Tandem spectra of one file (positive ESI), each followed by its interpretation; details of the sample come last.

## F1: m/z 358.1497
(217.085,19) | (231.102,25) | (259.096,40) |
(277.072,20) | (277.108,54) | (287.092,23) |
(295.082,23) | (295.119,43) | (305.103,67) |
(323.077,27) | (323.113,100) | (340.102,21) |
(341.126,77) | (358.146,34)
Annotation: Ion C16H24NO8+, likely [M+NH4]+ of C16H20O8; structure open. (p = 0.96). RT 2.8 min.
Peak formulas, by exact mass: 231.102 = C14H15O3+ | 259.096 = C15H15O4+ | 277.072 = C14H13O6+ | 277.108 = C15H17O5+ | 287.092 = C16H15O5+ | 295.082 = C14H15O7+ | 295.119 = C15H19O6+ | 305.103 = C16H17O6+ | 323.113 = C16H19O7+

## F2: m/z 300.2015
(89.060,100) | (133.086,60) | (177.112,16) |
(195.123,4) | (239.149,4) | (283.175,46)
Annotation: C12H26O7, seen as [M+NH4]+; assigned to Hexaethylene glycol, OCCOCCOCCOCCOCCOCCO. Likely class: Organooxygen compounds. (p = 0.95). RT 2.8 min.
Peak formulas, by exact mass: 89.060 = C4H9O2+ (piece *CCOCCO) | 133.086 = C6H13O3+ (piece *CCOCCOCCO) | 195.123 = C8H19O5+ (piece *OCCOCCOCCOCCO) | 239.149 = C10H23O6+ (piece *OCCOCCOCCOCCOCCO) | 283.175 = C12H27O7+
Candidates for C12H26O7 [M+NH4]+, with the chance of each: Hexaethylene glycol, OCCOCCOCCOCCOCCOCCO 0.95 | something else 0.05

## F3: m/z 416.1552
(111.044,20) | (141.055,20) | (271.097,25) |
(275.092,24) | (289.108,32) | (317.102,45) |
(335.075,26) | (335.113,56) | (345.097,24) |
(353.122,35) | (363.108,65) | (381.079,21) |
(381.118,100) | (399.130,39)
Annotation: Ion C18H26NO10+, likely [M+NH4]+ of C18H22O10; structure open. (p = 0.99). RT 2.7 min.
Peak formulas, by exact mass: 111.044 = C6H7O2+ | 141.055 = C7H9O3+ | 271.097 = C16H15O4+ | 275.092 = C15H15O5+ | 289.108 = C16H17O5+ | 317.102 = C17H17O6+ | 335.113 = C17H19O7+ | 345.097 = C18H17O7+ | 363.108 = C18H19O8+ | 381.118 = C18H21O9+ | 399.130 = C18H23O10+

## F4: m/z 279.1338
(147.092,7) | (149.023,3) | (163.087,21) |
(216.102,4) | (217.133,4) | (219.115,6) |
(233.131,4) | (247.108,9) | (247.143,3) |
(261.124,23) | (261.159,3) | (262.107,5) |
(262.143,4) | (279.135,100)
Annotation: The ion is C14H19N2O4+. (p = 0.95). RT 2.8 min.
Peak formulas, by exact mass: 147.092 = C9H11N2+ | 149.023 = C8H5O3+ | 163.087 = C9H11N2O+ | 216.102 = C13H14NO2+ | 217.133 = C13H17N2O+ | 247.108 = C13H15N2O3+ | 261.124 = C14H17N2O3+ | 262.107 = C14H16NO4+ | 279.135 = C14H19N2O4+ precursor

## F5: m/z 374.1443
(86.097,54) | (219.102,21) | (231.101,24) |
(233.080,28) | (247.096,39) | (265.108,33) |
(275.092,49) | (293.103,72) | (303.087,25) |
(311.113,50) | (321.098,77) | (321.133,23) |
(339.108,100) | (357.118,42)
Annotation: The ion is C16H24NO9+. (p = 1.00). RT 2.7 min.
Peak formulas, by exact mass: 219.102 = C13H15O3+ | 231.101 = C14H15O3+ | 233.080 = C13H13O4+ | 247.096 = C14H15O4+ | 265.108 = C14H17O5+ | 275.092 = C15H15O5+ | 293.103 = C15H17O6+ | 303.087 = C16H15O6+ | 311.113 = C15H19O7+ | 321.098 = C16H17O7+ | 339.108 = C16H19O8+

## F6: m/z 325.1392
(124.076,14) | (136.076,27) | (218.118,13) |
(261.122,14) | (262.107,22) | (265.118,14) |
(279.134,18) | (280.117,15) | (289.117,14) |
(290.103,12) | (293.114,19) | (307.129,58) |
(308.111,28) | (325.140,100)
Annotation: The ion is C15H21N2O6+. (p = 0.99). RT 2.9 min.
Peak formulas, by exact mass: 124.076 = C7H10NO+ | 136.076 = C8H10NO+ | 218.118 = C13H16NO2+ | 279.134 = C14H19N2O4+ | 290.103 = C15H16NO5+ | 293.114 = C14H17N2O5+ | 307.129 = C15H19N2O5+ | 325.140 = C15H21N2O6+ precursor

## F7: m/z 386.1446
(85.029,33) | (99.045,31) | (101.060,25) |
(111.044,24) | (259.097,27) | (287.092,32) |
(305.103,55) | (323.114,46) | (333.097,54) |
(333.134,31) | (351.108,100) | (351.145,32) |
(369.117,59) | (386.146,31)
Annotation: Ion C17H24NO9+, likely [M+NH4]+ of C17H20O9; structure open. (p = 0.91). RT 2.9 min.
Peak formulas, by exact mass: 85.029 = C4H5O2+ | 99.045 = C5H7O2+ | 101.060 = C5H9O2+ | 111.044 = C6H7O2+ | 259.097 = C15H15O4+ | 287.092 = C16H15O5+ | 305.103 = C16H17O6+ | 323.114 = C16H19O7+ | 333.097 = C17H17O7+ | 351.108 = C17H19O8+ | 386.146 = C17H24NO9+ precursor

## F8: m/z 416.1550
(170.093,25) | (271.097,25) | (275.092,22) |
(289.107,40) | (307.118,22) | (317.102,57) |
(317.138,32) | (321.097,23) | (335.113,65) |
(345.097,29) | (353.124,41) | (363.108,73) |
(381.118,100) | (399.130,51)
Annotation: The ion is C18H26NO10+. (p = 1.00). RT 2.8 min.
Peak formulas, by exact mass: 271.097 = C16H15O4+ | 275.092 = C15H15O5+ | 289.107 = C16H17O5+ | 307.118 = C16H19O6+ | 317.102 = C17H17O6+ | 321.097 = C16H17O7+ | 335.113 = C17H19O7+ | 353.124 = C17H21O8+ | 363.108 = C18H19O8+ | 381.118 = C18H21O9+ | 399.130 = C18H23O10+

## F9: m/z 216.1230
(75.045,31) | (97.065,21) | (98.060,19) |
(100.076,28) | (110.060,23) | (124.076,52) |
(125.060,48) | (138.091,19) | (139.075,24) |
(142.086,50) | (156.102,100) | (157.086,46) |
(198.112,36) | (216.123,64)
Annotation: The ion is C10H18NO4+. (p = 1.00). RT 2.7 min.
Peak formulas, by exact mass: 75.045 = C3H7O2+ | 97.065 = C6H9O+ | 98.060 = C5H8NO+ | 100.076 = C5H10NO+ | 110.060 = C6H8NO+ | 124.076 = C7H10NO+ | 125.060 = C7H9O2+ | 138.091 = C8H12NO+ | 139.075 = C8H11O2+ | 142.086 = C7H12NO2+ | 156.102 = C8H14NO2+ | 157.086 = C8H13O3+ | 198.112 = C10H16NO3+ | 216.123 = C10H18NO4+ precursor

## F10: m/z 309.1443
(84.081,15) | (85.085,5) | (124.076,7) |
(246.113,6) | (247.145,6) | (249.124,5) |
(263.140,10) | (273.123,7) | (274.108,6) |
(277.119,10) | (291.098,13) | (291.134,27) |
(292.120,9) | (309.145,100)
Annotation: The ion is C15H21N2O5+. (p = 1.00). RT 2.8 min.
Peak formulas, by exact mass: 84.081 = C5H10N+ | 124.076 = C7H10NO+ | 246.113 = C14H16NO3+ | 247.145 = C14H19N2O2+ | 249.124 = C13H17N2O3+ | 263.140 = C14H19N2O3+ | 274.108 = C15H16NO4+ | 277.119 = C14H17N2O4+ | 291.134 = C15H19N2O4+ | 292.120 = C15H18NO5+ | 309.145 = C15H21N2O5+ precursor

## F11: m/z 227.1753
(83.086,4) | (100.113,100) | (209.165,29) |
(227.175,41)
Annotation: The ion is C12H23N2O2+. (p = 1.00). RT 2.8 min.
Peak formulas, by exact mass: 83.086 = C6H11+ | 100.113 = C6H14N+ | 209.165 = C12H21N2O+ | 227.175 = C12H23N2O2+ precursor

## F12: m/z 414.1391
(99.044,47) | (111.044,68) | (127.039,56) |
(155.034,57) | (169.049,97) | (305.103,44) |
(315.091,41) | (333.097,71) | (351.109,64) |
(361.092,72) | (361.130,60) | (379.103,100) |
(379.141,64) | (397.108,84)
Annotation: Ion C18H24NO10+, likely [M+NH4]+ of C18H20O10; structure open. (p = 0.96). RT 2.7 min.
Peak formulas, by exact mass: 99.044 = C5H7O2+ | 111.044 = C6H7O2+ | 127.039 = C6H7O3+ | 155.034 = C7H7O4+ | 169.049 = C8H9O4+ | 305.103 = C16H17O6+ | 333.097 = C17H17O7+ | 351.109 = C17H19O8+ | 361.092 = C18H17O8+ | 379.103 = C18H19O9+

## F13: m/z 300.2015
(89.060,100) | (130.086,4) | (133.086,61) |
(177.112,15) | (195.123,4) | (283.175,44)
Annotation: C12H26O7, seen as [M+NH4]+; assigned to Hexaethylene glycol, OCCOCCOCCOCCOCCOCCO. Likely class: Organooxygen compounds. (p = 0.95). RT 2.7 min.
Peak formulas, by exact mass: 89.060 = C4H9O2+ (piece *CCOCCO) | 133.086 = C6H13O3+ (piece *CCOCCOCCO) | 195.123 = C8H19O5+ (piece *OCCOCCOCCOCCO) | 283.175 = C12H27O7+
Candidates for C12H26O7 [M+NH4]+, with the chance of each: Hexaethylene glycol, OCCOCCOCCOCCOCCOCCO 0.95 | something else 0.05

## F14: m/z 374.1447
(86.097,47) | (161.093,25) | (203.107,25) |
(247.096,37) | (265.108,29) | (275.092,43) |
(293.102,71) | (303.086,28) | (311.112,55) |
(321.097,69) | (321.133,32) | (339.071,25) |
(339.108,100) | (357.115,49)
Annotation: The ion is C16H24NO9+. (p = 1.00). RT 2.8 min.
Peak formulas, by exact mass: 203.107 = C13H15O2+ | 265.108 = C14H17O5+ | 275.092 = C15H15O5+ | 293.102 = C15H17O6+ | 303.086 = C16H15O6+ | 321.097 = C16H17O7+ | 339.108 = C16H19O8+

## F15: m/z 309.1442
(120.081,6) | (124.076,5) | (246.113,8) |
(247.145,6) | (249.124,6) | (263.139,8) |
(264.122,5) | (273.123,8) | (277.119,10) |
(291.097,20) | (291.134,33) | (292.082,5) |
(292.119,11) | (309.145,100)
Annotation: The ion is C15H21N2O5+. (p = 1.00). RT 2.9 min.
Peak formulas, by exact mass: 120.081 = C8H10N+ | 124.076 = C7H10NO+ | 246.113 = C14H16NO3+ | 247.145 = C14H19N2O2+ | 249.124 = C13H17N2O3+ | 273.123 = C15H17N2O3+ | 277.119 = C14H17N2O4+ | 291.134 = C15H19N2O4+ | 292.119 = C15H18NO5+ | 309.145 = C15H21N2O5+ precursor

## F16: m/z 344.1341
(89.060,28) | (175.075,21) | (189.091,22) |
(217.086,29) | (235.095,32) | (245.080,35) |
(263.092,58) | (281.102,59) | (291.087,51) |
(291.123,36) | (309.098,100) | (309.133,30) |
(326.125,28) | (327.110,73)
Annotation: The ion is C15H22NO8+. (p = 1.00). RT 2.7 min.
Peak formulas, by exact mass: 89.060 = C4H9O2+ | 175.075 = C11H11O2+ | 189.091 = C12H13O2+ | 263.092 = C14H15O5+ | 291.087 = C15H15O6+ | 309.098 = C15H17O7+ | 326.125 = C15H20NO7+

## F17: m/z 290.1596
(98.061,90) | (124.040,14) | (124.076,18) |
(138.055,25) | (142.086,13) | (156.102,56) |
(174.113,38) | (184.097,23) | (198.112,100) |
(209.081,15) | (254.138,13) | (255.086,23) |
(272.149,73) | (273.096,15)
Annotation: Ion C13H24NO6+, likely [M+H]+ of C13H23NO6; structure open. (p = 0.83). RT 2.8 min.
Peak formulas, by exact mass: 98.061 = C5H8NO+ | 124.040 = C6H6NO2+ | 124.076 = C7H10NO+ | 138.055 = C7H8NO2+ | 142.086 = C7H12NO2+ | 156.102 = C8H14NO2+ | 174.113 = C8H16NO3+ | 184.097 = C9H14NO3+ | 198.112 = C10H16NO3+ | 209.081 = C11H13O4+ | 272.149 = C13H22NO5+

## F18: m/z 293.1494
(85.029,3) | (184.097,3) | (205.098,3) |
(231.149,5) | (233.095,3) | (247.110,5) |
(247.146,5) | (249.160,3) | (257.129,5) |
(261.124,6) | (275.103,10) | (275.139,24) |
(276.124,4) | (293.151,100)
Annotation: The ion is C15H21N2O4+. (p = 1.00). RT 2.7 min.
Peak formulas, by exact mass: 85.029 = C4H5O2+ | 184.097 = C9H14NO3+ | 205.098 = C11H13N2O2+ | 231.149 = C14H19N2O+ | 247.146 = C14H19N2O2+ | 249.160 = C14H21N2O2+ | 257.129 = C15H17N2O2+ | 261.124 = C14H17N2O3+ | 275.139 = C15H19N2O3+ | 276.124 = C15H18NO4+ | 293.151 = C15H21N2O4+ precursor

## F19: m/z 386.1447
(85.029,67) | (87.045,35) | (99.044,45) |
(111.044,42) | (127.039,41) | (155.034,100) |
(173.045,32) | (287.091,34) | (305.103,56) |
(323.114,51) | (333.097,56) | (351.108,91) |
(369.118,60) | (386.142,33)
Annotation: The ion is C17H24NO9+. (p = 1.00). RT 2.7 min.
Peak formulas, by exact mass: 85.029 = C4H5O2+ | 87.045 = C4H7O2+ | 99.044 = C5H7O2+ | 111.044 = C6H7O2+ | 127.039 = C6H7O3+ | 155.034 = C7H7O4+ | 173.045 = C7H9O5+ | 287.091 = C16H15O5+ | 305.103 = C16H17O6+ | 323.114 = C16H19O7+ | 333.097 = C17H17O7+ | 351.108 = C17H19O8+ | 386.142 = C17H24NO9+ precursor

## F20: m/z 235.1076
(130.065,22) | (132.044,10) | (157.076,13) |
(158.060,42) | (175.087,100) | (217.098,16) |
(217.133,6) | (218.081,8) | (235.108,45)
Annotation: Ion C12H15N2O3+, likely [M+H]+ of C12H14N2O3; structure open. (p = 0.93). RT 2.9 min.
Peak formulas, by exact mass: 130.065 = C9H8N+ | 132.044 = C8H6NO+ | 157.076 = C10H9N2+ | 158.060 = C10H8NO+ | 175.087 = C10H11N2O+ | 217.098 = C12H13N2O2+ | 218.081 = C12H12NO3+ | 235.108 = C12H15N2O3+ precursor
Candidates for C12H14N2O3 [M+H]+, with the chance of each: COC(=O)C(N)CC1C(=O)Nc2ccccc21 (in silico) 0.15 | COC(=O)CC1c2ccccc2NC(=O)C1N 0.05 | COC(=O)C1CC2c3ccccc3NOC2N1 0.05 | COC(=O)C1CC2(O)c3ccccc3NC2N1 0.05 | something else 0.70

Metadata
Source given for the study: environmental samples
Instrument: Q Exactive
Run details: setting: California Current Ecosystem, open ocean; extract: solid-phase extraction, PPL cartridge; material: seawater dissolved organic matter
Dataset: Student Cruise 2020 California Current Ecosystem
